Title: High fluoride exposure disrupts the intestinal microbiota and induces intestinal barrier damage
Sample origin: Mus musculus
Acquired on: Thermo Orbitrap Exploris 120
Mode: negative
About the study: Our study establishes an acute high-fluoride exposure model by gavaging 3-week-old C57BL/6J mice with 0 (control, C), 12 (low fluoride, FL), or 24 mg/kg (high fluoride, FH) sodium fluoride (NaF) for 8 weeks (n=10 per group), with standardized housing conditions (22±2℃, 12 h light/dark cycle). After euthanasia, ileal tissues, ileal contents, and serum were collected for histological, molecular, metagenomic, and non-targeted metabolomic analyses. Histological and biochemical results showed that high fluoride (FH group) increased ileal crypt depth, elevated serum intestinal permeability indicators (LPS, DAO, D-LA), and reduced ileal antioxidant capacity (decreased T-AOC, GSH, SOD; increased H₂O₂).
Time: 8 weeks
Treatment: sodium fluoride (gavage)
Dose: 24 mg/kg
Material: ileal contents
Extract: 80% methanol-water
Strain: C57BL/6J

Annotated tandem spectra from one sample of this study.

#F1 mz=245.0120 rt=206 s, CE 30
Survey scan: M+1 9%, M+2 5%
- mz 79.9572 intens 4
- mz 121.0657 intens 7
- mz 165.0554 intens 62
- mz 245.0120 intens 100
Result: C9H9O6S-; most likely C9H10O6S as [M-H]-. No structure assigned.
Candidates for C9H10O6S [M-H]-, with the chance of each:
  2-[4-(sulfooxy)phenyl]propanoic acid, CC(C(=O)O)c1ccc(OS(=O)(=O)O)cc1, p=13%
  3-[4-(sulfooxy)phenyl]propanoic acid, O=C(O)CCc1ccc(OS(=O)(=O)O)cc1, p=12%
  3-(3-Hydroxyphenyl)propionic acid sulfate, O=C(O)CCc1cccc(OS(=O)(=O)O)c1, p=11%
  none of these, p=64%

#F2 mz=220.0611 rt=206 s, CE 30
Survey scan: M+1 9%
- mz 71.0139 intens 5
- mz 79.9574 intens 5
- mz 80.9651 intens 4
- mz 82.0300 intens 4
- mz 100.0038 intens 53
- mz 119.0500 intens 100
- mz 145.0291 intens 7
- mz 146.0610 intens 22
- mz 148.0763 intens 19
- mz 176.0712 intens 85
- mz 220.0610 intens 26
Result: The ion is C11H10NO4-.

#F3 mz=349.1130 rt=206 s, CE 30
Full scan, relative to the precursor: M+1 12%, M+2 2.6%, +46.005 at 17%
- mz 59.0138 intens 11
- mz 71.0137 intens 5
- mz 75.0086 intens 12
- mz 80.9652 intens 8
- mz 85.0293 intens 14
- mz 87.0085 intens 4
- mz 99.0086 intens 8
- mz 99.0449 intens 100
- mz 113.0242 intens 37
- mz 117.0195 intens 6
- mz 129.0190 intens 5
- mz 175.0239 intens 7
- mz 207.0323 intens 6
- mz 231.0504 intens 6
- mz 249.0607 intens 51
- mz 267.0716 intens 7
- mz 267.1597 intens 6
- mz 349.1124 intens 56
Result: The ion is C14H21O10-.

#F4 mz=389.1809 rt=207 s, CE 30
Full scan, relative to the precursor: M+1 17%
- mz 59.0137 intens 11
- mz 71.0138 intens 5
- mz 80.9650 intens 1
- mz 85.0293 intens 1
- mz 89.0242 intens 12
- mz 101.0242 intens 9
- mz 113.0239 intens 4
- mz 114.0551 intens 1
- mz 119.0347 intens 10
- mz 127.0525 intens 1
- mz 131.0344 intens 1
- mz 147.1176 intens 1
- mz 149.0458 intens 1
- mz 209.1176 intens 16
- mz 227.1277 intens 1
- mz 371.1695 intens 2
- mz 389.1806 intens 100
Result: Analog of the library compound (CC1=C(COC2OC(CO)C(O)C(O)C2O)C(C(CO)C(=O)O)CC1); mass difference +28.0313, +C2H4. 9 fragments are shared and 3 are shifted. Formula C18H30O9, [M-H]-. The link is tentative.

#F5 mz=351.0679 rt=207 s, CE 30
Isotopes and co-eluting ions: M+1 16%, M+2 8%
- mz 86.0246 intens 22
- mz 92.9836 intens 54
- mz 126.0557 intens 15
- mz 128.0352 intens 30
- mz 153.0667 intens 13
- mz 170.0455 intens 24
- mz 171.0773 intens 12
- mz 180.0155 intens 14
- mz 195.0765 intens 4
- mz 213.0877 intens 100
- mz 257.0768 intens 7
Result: C12H19N2O6S2-; most likely C12H20N2O6S2 as [M-H]-. No structure assigned.

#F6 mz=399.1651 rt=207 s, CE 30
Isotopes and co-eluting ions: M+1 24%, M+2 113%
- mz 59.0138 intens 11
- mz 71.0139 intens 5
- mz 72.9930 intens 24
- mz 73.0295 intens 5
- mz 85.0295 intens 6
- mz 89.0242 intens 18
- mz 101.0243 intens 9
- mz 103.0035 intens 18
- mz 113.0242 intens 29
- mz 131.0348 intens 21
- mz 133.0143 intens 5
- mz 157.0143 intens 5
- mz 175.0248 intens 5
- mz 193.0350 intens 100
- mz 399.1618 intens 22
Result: C19H27O9-; most likely C19H28O9 as [M-H]-. No structure assigned.

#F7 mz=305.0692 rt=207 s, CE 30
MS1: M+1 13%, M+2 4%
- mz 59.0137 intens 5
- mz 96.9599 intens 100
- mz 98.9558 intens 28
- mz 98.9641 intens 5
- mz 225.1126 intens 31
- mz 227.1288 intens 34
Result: C12H17O7S-; most likely C12H18O7S as [M-H]-. No structure assigned.
Candidates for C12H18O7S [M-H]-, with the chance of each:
  Sulfo jasmonate, O=C(O)CC1CCC(=O)C1CC=CCCOS(=O)(=O)O, p=18%
  none of these, p=82%

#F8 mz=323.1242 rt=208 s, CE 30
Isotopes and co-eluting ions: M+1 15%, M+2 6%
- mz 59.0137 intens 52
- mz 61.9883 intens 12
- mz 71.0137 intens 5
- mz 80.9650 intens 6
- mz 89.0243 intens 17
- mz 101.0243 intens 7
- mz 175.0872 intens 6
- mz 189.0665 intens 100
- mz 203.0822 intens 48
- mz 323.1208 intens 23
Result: The ion is C15H19N2O6-. Likely class: Diazanaphthalenes.
